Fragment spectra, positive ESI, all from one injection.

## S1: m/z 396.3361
73.063 / 94, 83.088 / 50, 85.101 / 182 <C6H13+>, 89.060 / 999 <C4H9O2+>, 99.117 / 72 <C7H15+>, 108.091 / 46, 133.086 / 263 <C6H13O3+>, 134.089 / 101, 177.112 / 106 <C8H17O4+>, 239.149 / 39
Result: Likely formula C20H42O6 ([M+NH4]+, ion C20H46NO6+). Class: Organooxygen compounds. (p = 0.94). tR 13.5 min.
Chance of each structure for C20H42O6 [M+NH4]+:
- 2-[2-[2-[2-(2-decoxyethoxy)ethoxy]ethoxy]ethoxy]ethanol, CCCCCCCCCCOCCOCCOCCOCCOCCO, p=0.52
- CCCCC(C)CCCCOCCOCCOCCOCCOCCO, p=0.06
- CCCCCCC(C)CCOCCOCCOCCOCCOCCO, p=0.05
- CC(C)CCCCCCCOCCOCCOCCOCCOCCO, p=0.04
- CCCCCC(C)CCCOCCOCCOCCOCCOCCO, p=0.04
- none of these, p=0.29

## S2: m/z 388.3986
91.054 / 406 <C7H7+>, 92.057 / 14, 296.331 / 354 <C20H42N+ (C7H8 lost)>, 297.333 / 31, 388.394 / 999 <C27H50N+ precursor>
Result: N-Benzyldimethylstearyl ammonium, CCCCCCCCCCCCCCCCCC[N+](C)(C)Cc1ccccc1 or a close isomer (C27H50N, [M]+). Class: Benzene and substituted derivatives. (p = 0.96). tR 13.8 min.
Chance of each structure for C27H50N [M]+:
- N-Benzyldimethylstearyl ammonium, CCCCCCCCCCCCCCCCCC[N+](C)(C)Cc1ccccc1, p=0.96
- none of these, p=0.04

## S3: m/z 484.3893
71.085 / 112 <C5H11+>, 73.064 / 420 <C4H9O+>, 85.101 / 310 <C6H13+>, 89.060 / 999 <C4H9O2+>, 133.086 / 648 <C6H13O3+>, 167.025 / 60, 177.112 / 175 <C8H17O4+>, 227.082 / 362, 228.086 / 111, 327.199 / 122 <C14H31O8+>
Result: Likely formula C24H50O8 ([M+NH4]+, ion C24H54NO8+). Class: Organooxygen compounds. (p = 0.94). tR 13.0 min.
Chance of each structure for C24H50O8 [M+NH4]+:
- CCCCCCCCCCOCCOCCOCCOCCOCCOCCOCCO, p=0.30
- CCCCCC(CCC)COCCOCCOCCOCCOCCOCCOCCO, p=0.05
- CCCCCCCCC(C)OCCOCCOCCOCCOCCOCCOCCO (in silico), p=0.04
- none of these, p=0.61

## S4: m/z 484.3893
71.083 / 45, 73.063 / 154, 85.100 / 54 <C6H13+>, 89.060 / 999 <C4H9O2+>, 90.064 / 114, 133.086 / 339 <C6H13O3+>, 195.120 / 125, 209.113 / 64, 227.084 / 201, 283.178 / 44
Result: Likely formula C24H50O8 ([M+NH4]+, ion C24H54NO8+). (p = 0.92). tR 13.5 min.
Chance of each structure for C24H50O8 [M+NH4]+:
- CCCCCCCCCCOCCOCCOCCOCCOCCOCCOCCO, p=0.30
- CCCCCC(CCC)COCCOCCOCCOCCOCCOCCOCCO, p=0.05
- CCCCCCCCC(C)OCCOCCOCCOCCOCCOCCOCCO (in silico), p=0.04
- none of these, p=0.61

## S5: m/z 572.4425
71.085 / 169 <C5H11+>, 89.059 / 348 <C4H9O2+>, 97.026 / 82, 133.087 / 171 <C6H13O3+>, 177.114 / 98 <C11H15NO+•>, 273.245 / 53 <C19H31N+•>, 415.251 / 275 <C18H39O10+>, 555.408 / 286 <C28H59O10+ (NH3 lost)>, 556.408 / 72 <C27H58NO10+ (CH4 lost)>, 572.438 / 999 <C28H62NO10+ precursor>
Result: The ion is C28H62NO10+. (p = 0.99). tR 12.7 min.

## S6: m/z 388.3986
65.037 / 7, 91.054 / 522 <C7H7+>, 92.058 / 7, 296.332 / 406 <C20H42N+ (C7H8 lost)>, 297.334 / 28, 388.395 / 999 <C27H50N+ precursor>
Result: N-Benzyldimethylstearyl ammonium, CCCCCCCCCCCCCCCCCC[N+](C)(C)Cc1ccccc1 or a close isomer (C27H50N, [M]+). Class: Benzene and substituted derivatives. (p = 0.96). tR 13.0 min.
Chance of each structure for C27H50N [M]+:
- N-Benzyldimethylstearyl ammonium, CCCCCCCCCCCCCCCCCC[N+](C)(C)Cc1ccccc1, p=0.96
- none of these, p=0.04

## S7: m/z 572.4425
69.070 / 68 <C5H9+>, 81.033 / 28, 85.100 / 91, 87.044 / 188 <C4H7O2+>, 89.060 / 999 <C4H9O2+>, 90.065 / 133, 133.085 / 564 <C6H13O3+>, 177.111 / 222 <C8H17O4+>, 372.231 / 25, 466.208 / 72
Result: Likely formula C28H58O10 ([M+NH4]+, ion C28H62NO10+). (p = 0.96). tR 12.7 min.
Chance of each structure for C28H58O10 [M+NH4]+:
- CCCCCCCCCCOCCOCCOCCOCCOCCOCCOCCOCCOCCO, p=0.07
- CCCCCCC(CCC)OCCOCCOCCOCCOCCOCCOCCOCCOCCO, p=0.05
- CCCCCCCCC(C)OCCOCCOCCOCCOCCOCCOCCOCCOCCO (in silico), p=0.04
- none of these, p=0.84

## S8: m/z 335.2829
85.103 / 44, 89.059 / 999, 113.059 / 112 <C6H9O2+>, 133.082 / 271, 177.112 / 107, 195.123 / 330 <C8H19O5+>, 206.108 / 91, 275.092 / 110, 335.282 / 130 <C18H39O5+ precursor>
Result: Likely formula C18H38O5 ([M+H]+, ion C18H39O5+). Class: Organooxygen compounds. (p = 0.95). tR 12.7 min.
Chance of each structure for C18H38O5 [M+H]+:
- 2-[2-[2-(2-decoxyethoxy)ethoxy]ethoxy]ethanol, CCCCCCCCCCOCCOCCOCCOCCO, p=0.30
- 2-[2-[2-[2-(3-methylnonoxy)ethoxy]ethoxy]ethoxy]ethanol, CCCCCCC(C)CCOCCOCCOCCOCCO, p=0.07
- 2-[2-[2-[2-(8-methylnonoxy)ethoxy]ethoxy]ethoxy]ethanol, CC(C)CCCCCCCOCCOCCOCCOCCO, p=0.06
- 2-[2-[2-[2-(7-methylnonoxy)ethoxy]ethoxy]ethoxy]ethanol, CCC(C)CCCCCCOCCOCCOCCOCCO, p=0.03
- none of these, p=0.54

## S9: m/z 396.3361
71.086 / 93 <C5H11+>, 85.101 / 148 <C6H13+>, 89.060 / 362 <C4H9O2+>, 133.086 / 205 <C6H13O3+>, 151.095 / 48 <C6H15O4+>, 177.113 / 86 <C8H17O4+>, 195.122 / 117 <C8H19O5+>, 239.149 / 999 <C10H23O6+>, 240.152 / 87, 379.305 / 273 <C20H43O6+ (NH3 lost)>
Result: Likely formula C20H42O6 ([M+NH4]+, ion C20H46NO6+). (p = 0.98). tR 12.7 min.
Chance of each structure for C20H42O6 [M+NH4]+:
- 2-[2-[2-[2-(2-decoxyethoxy)ethoxy]ethoxy]ethoxy]ethanol, CCCCCCCCCCOCCOCCOCCOCCOCCO, p=0.55
- CCCCC(C)CCCCOCCOCCOCCOCCOCCO, p=0.06
- CCCCCC(CCC)COCCOCCOCCOCCOCCO, p=0.04
- none of these, p=0.35

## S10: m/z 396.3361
71.086 / 209 <C5H11+>, 89.059 / 590 <C4H9O2+>, 97.104 / 57, 133.085 / 714 <C6H13O3+>, 151.096 / 73 <C6H15O4+>, 177.113 / 83 <C8H17O4+>, 185.153 / 60 <C11H21O2+>, 239.149 / 999 <C10H23O6+>, 379.305 / 143 <C20H43O6+ (NH3 lost)>, 389.358 / 55
Result: Likely formula C20H42O6 ([M+NH4]+, ion C20H46NO6+). Class: Organooxygen compounds. (p = 0.98). tR 12.9 min.
Chance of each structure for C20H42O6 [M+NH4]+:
- 2-[2-[2-[2-(2-decoxyethoxy)ethoxy]ethoxy]ethoxy]ethanol, CCCCCCCCCCOCCOCCOCCOCCOCCO, p=0.56
- CCCCC(C)CCCCOCCOCCOCCOCCOCCO, p=0.06
- CCCCCC(CCC)COCCOCCOCCOCCOCCO, p=0.04
- none of these, p=0.34

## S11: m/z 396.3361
69.069 / 51 <C5H9+>, 71.085 / 262 <C5H11+>, 83.086 / 105 <C6H11+>, 85.101 / 116 <C6H13+>, 87.044 / 47 <C4H7O2+>, 89.059 / 999 <C4H9O2+>, 103.948 / 37, 133.085 / 304 <C6H13O3+>, 151.095 / 103, 239.148 / 100 <C10H23O6+>
Result: Likely formula C20H42O6 ([M+NH4]+, ion C20H46NO6+). Class: Organooxygen compounds. (p = 0.96). tR 12.9 min.
Chance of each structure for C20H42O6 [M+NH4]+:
- 2-[2-[2-[2-(2-decoxyethoxy)ethoxy]ethoxy]ethoxy]ethanol, CCCCCCCCCCOCCOCCOCCOCCOCCO, p=0.14
- CCCCCCCCC(C)OCCOCCOCCOCCOCCO, p=0.13
- CCCCCCC(C)CCOCCOCCOCCOCCOCCO, p=0.04
- CCCCCCCC(CC)OCCOCCOCCOCCOCCO, p=0.03
- none of these, p=0.66

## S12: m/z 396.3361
71.084 / 123 <C5H11+>, 85.102 / 116 <C6H13+>, 89.059 / 604 <C4H9O2+>, 133.086 / 561 <C6H13O3+>, 151.093 / 114, 221.136 / 75, 239.149 / 999 <C10H23O6+>, 240.154 / 100, 379.305 / 445 <C20H43O6+ (NH3 lost)>, 380.304 / 74
Result: Likely formula C20H42O6 ([M+NH4]+, ion C20H46NO6+). Class: Organooxygen compounds. (p = 0.98). tR 13.2 min.
Chance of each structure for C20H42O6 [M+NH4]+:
- 2-[2-[2-[2-(2-decoxyethoxy)ethoxy]ethoxy]ethoxy]ethanol, CCCCCCCCCCOCCOCCOCCOCCOCCO, p=0.56
- CCCCC(C)CCCCOCCOCCOCCOCCOCCO, p=0.06
- CCCCCC(CCC)COCCOCCOCCOCCOCCO, p=0.04
- none of these, p=0.34

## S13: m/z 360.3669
65.040 / 24, 91.055 / 859 <C7H7+>, 92.059 / 44, 268.301 / 710 <C18H38N+ (C7H8 lost)>, 269.304 / 59, 360.364 / 999 <C25H46N+ precursor>
Result: Cetalkonium, CCCCCCCCCCCCCCCC[N+](C)(C)Cc1ccccc1 or a close isomer (C25H46N, [M]+). Class: Benzene and substituted derivatives. (p = 0.97). tR 13.8 min.
Chance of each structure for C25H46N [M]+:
- Cetalkonium, CCCCCCCCCCCCCCCC[N+](C)(C)Cc1ccccc1, p=0.97
- none of these, p=0.03

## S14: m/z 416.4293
73.066 / 45, 119.083 / 176, 123.117 / 368 <C9H15+>, 219.134 / 126, 324.364 / 255 <C22H46N+ (C7H8 lost)>, 416.425 / 999 <C29H54N+ precursor>
Result: The ion is C29H54N+. (p = 0.93). tR 13.3 min.
Chance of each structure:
- dimethyl-octadecyl-(1-phenylpropyl)azanium, CCCCCCCCCCCCCCCCCC[N+](C)(C)C(CC)c1ccccc1 as [M]+, p=0.13
- CC(C)CCCC(C)C1CCC2C3CCC4CC(N(C)C)CCC4(C)C3CCC12C as [M+H]+, p=0.08
- benzyl-icosyl-dimethylazanium, CCCCCCCCCCCCCCCCCCCC[N+](C)(C)Cc1ccccc1 as [M]+, p=0.07
- none of these, p=0.72

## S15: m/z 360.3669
65.038 / 11, 71.085 / 13, 91.054 / 999 <C7H7+>, 92.057 / 10, 97.098 / 10, 268.300 / 600 <C18H38N+ (C7H8 lost)>, 269.304 / 51, 360.363 / 829 <C25H46N+ precursor>
Result: Cetalkonium, CCCCCCCCCCCCCCCC[N+](C)(C)Cc1ccccc1 or a close isomer (C25H46N, [M]+). (p = 0.96). tR 13.0 min.
Chance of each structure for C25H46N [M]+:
- Cetalkonium, CCCCCCCCCCCCCCCC[N+](C)(C)Cc1ccccc1, p=0.96
- none of these, p=0.04

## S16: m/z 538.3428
73.064 / 256, 173.096 / 139 <C12H13O+>, 174.095 / 81, 189.091 / 93 <C12H13O2+>, 191.105 / 90, 209.117 / 242 <C12H17O3+>, 281.174 / 999 <C16H25O4+>, 298.340 / 74, 341.175 / 100, 521.307 / 88 <C29H45O8+ (NH3 lost)>
Result: Likely formula C29H44O8 ([M+NH4]+, ion C29H48NO8+). Class: Benzene and substituted derivatives. (p = 0.94). tR 12.8 min.
Chance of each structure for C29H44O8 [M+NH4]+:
- COCC(C)OCC(O)COc1ccc(C(C)(C)c2ccc(OCC(O)COC(C)COC)cc2)cc1 (in silico), p=0.20
- none of these, p=0.80

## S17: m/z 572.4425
73.065 / 257 <C4H9O+>, 85.102 / 253 <C6H13+>, 87.043 / 235 <C4H7O2+>, 89.060 / 999 <C4H9O2+>, 117.090 / 39, 133.086 / 690 <C6H13O3+>, 179.123 / 49, 221.136 / 198, 374.378 / 53 <C26H48N+>, 415.257 / 45
Result: Likely formula C28H58O10 ([M+NH4]+, ion C28H62NO10+). Class: Organooxygen compounds. (p = 0.95). tR 12.9 min.
Chance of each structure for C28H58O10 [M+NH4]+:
- CCCCCCCCCCOCCOCCOCCOCCOCCOCCOCCOCCOCCO, p=0.53
- CC(C)CCCCCCCOCCOCCOCCOCCOCCOCCOCCOCCOCCO, p=0.04
- none of these, p=0.43

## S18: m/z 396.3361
85.100 / 28, 89.059 / 516 <C4H9O2+>, 133.086 / 920 <C6H13O3+>, 141.163 / 67 <C10H21+>, 151.096 / 44 <C6H15O4+>, 195.123 / 88 <C8H19O5+>, 239.149 / 999 <C10H23O6+>, 310.217 / 37, 378.251 / 29, 379.306 / 193 <C20H43O6+ (NH3 lost)>
Result: Likely formula C20H42O6 ([M+NH4]+, ion C20H46NO6+). Class: Organooxygen compounds. (p = 0.98). tR 13.5 min.
Chance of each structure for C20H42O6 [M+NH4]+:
- 2-[2-[2-[2-(2-decoxyethoxy)ethoxy]ethoxy]ethoxy]ethanol, CCCCCCCCCCOCCOCCOCCOCCOCCO, p=0.56
- CCCCC(C)CCCCOCCOCCOCCOCCOCCO, p=0.06
- CCCCCC(CCC)COCCOCCOCCOCCOCCO, p=0.04
- none of these, p=0.34

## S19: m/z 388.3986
89.057 / 7, 91.054 / 545 <C7H7+>, 92.058 / 13, 296.332 / 415 <C20H42N+ (C7H8 lost)>, 297.335 / 43, 388.395 / 999 <C27H50N+ precursor>
Result: N-Benzyldimethylstearyl ammonium, CCCCCCCCCCCCCCCCCC[N+](C)(C)Cc1ccccc1 or a close isomer (C27H50N, [M]+). Class: Benzene and substituted derivatives. (p = 0.96). tR 13.3 min.
Chance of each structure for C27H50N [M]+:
- N-Benzyldimethylstearyl ammonium, CCCCCCCCCCCCCCCCCC[N+](C)(C)Cc1ccccc1, p=0.96
- none of these, p=0.04

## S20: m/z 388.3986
65.037 / 10, 91.054 / 484 <C7H7+>, 92.058 / 14, 296.332 / 358 <C20H42N+ (C7H8 lost)>, 297.335 / 39, 388.394 / 999 <C27H50N+ precursor>
Result: N-Benzyldimethylstearyl ammonium, CCCCCCCCCCCCCCCCCC[N+](C)(C)Cc1ccccc1 or a close isomer (C27H50N, [M]+). (p = 0.96). tR 12.8 min.
Chance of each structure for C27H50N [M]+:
- N-Benzyldimethylstearyl ammonium, CCCCCCCCCCCCCCCCCC[N+](C)(C)Cc1ccccc1, p=0.96
- none of these, p=0.04

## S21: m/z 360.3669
65.038 / 17, 91.054 / 875 <C7H7+>, 92.058 / 22, 268.300 / 655 <C18H38N+ (C7H8 lost)>, 269.303 / 53, 360.363 / 999 <C25H46N+ precursor>
Result: Cetalkonium, CCCCCCCCCCCCCCCC[N+](C)(C)Cc1ccccc1 or a close isomer (C25H46N, [M]+). Class: Benzene and substituted derivatives. (p = 0.97). tR 12.8 min.
Chance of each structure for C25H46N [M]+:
- Cetalkonium, CCCCCCCCCCCCCCCC[N+](C)(C)Cc1ccccc1, p=0.97
- none of these, p=0.03

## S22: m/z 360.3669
65.037 / 14, 83.086 / 10, 87.043 / 17, 91.054 / 905 <C7H7+>, 92.058 / 32, 136.112 / 15, 268.300 / 685 <C18H38N+ (C7H8 lost)>, 269.302 / 64, 360.363 / 999 <C25H46N+ precursor>
Result: Cetalkonium, CCCCCCCCCCCCCCCC[N+](C)(C)Cc1ccccc1 or a close isomer (C25H46N, [M]+). Class: Benzene and substituted derivatives. (p = 0.97). tR 13.3 min.
Chance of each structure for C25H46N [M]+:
- Cetalkonium, CCCCCCCCCCCCCCCC[N+](C)(C)Cc1ccccc1, p=0.97
- none of these, p=0.03

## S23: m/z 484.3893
71.086 / 66 <C5H11+>, 73.064 / 133 <C4H9O+>, 85.103 / 111, 89.060 / 999 <C4H9O2+>, 133.086 / 362 <C6H13O3+>, 167.025 / 89, 173.096 / 73 <C12H13O+>, 227.083 / 282, 327.201 / 76 <C14H31O8+>, 359.139 / 72
Result: Likely formula C24H50O8 ([M+NH4]+, ion C24H54NO8+). Class: Organooxygen compounds. (p = 0.94). tR 12.7 min.
Chance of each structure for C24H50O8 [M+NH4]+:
- CCCCCCCCCCOCCOCCOCCOCCOCCOCCOCCO, p=0.30
- CCCCCC(CCC)COCCOCCOCCOCCOCCOCCOCCO, p=0.05
- CCCCCCCCC(C)OCCOCCOCCOCCOCCOCCOCCO (in silico), p=0.04
- none of these, p=0.61

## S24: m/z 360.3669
65.038 / 14, 91.054 / 983 <C7H7+>, 92.058 / 23, 268.301 / 659 <C18H38N+ (C7H8 lost)>, 269.304 / 43, 360.364 / 999 <C25H46N+ precursor>
Result: Cetalkonium, CCCCCCCCCCCCCCCC[N+](C)(C)Cc1ccccc1 or a close isomer (C25H46N, [M]+). Class: Benzene and substituted derivatives. (p = 0.97). tR 13.6 min.
Chance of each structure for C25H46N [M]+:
- Cetalkonium, CCCCCCCCCCCCCCCC[N+](C)(C)Cc1ccccc1, p=0.97
- none of these, p=0.03

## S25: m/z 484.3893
71.086 / 67 <C5H11+>, 73.066 / 346 <C4H9O+>, 85.102 / 75 <C6H13+>, 89.059 / 999 <C4H9O2+>, 107.050 / 40, 133.086 / 502 <C6H13O3+>, 169.085 / 84 <C9H13O3+>, 221.134 / 36, 227.083 / 481, 327.206 / 90
Result: Likely formula C24H50O8 ([M+NH4]+, ion C24H54NO8+). Class: Organooxygen compounds. (p = 0.94). tR 13.2 min.
Chance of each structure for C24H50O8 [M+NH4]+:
- CCCCCCCCCCOCCOCCOCCOCCOCCOCCOCCO, p=0.30
- CCCCCC(CCC)COCCOCCOCCOCCOCCOCCOCCO, p=0.05
- CCCCCCCCC(C)OCCOCCOCCOCCOCCOCCOCCO (in silico), p=0.04
- none of these, p=0.61

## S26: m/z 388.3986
65.039 / 6, 91.054 / 512 <C7H7+>, 92.057 / 11, 296.332 / 418 <C20H42N+ (C7H8 lost)>, 297.335 / 30, 388.395 / 999 <C27H50N+ precursor>
Result: N-Benzyldimethylstearyl ammonium, CCCCCCCCCCCCCCCCCC[N+](C)(C)Cc1ccccc1 or a close isomer (C27H50N, [M]+). Class: Benzene and substituted derivatives. (p = 0.96). tR 13.6 min.
Chance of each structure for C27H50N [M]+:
- N-Benzyldimethylstearyl ammonium, CCCCCCCCCCCCCCCCCC[N+](C)(C)Cc1ccccc1, p=0.96
- none of these, p=0.04

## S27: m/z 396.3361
71.085 / 230 <C5H11+>, 85.101 / 255 <C6H13+>, 89.059 / 999 <C4H9O2+>, 90.092 / 106, 103.058 / 44, 103.082 / 38, 133.086 / 502 <C6H13O3+>, 177.111 / 66, 178.117 / 65, 319.222 / 85
Result: Likely formula C20H42O6 ([M+NH4]+, ion C20H46NO6+). Class: Organooxygen compounds. (p = 0.94). tR 13.2 min.
Chance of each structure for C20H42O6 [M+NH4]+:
- 2-[2-[2-[2-(2-decoxyethoxy)ethoxy]ethoxy]ethoxy]ethanol, CCCCCCCCCCOCCOCCOCCOCCOCCO, p=0.14
- CCCCCCCCC(C)OCCOCCOCCOCCOCCO, p=0.13
- CCCCCCC(C)CCOCCOCCOCCOCCOCCO, p=0.04
- CCCCCCCC(CC)OCCOCCOCCOCCOCCO, p=0.03
- none of these, p=0.66

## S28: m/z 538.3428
73.064 / 999 <C4H9O+>, 89.060 / 288, 133.084 / 237, 135.081 / 975 <C9H11O+>, 173.097 / 549, 174.097 / 316, 209.114 / 376, 281.177 / 233 <C19H23NO+•>, 298.345 / 186, 300.307 / 225
Result: The ion is C29H48NO8+. (p = 0.96). tR 12.8 min.

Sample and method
Mass spectrometer: 6560 Q-TOF LC/MS
Study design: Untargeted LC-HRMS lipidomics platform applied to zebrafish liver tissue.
Run type: pooled QC
Dataset: Lipidomics of zebrafish liver tissues
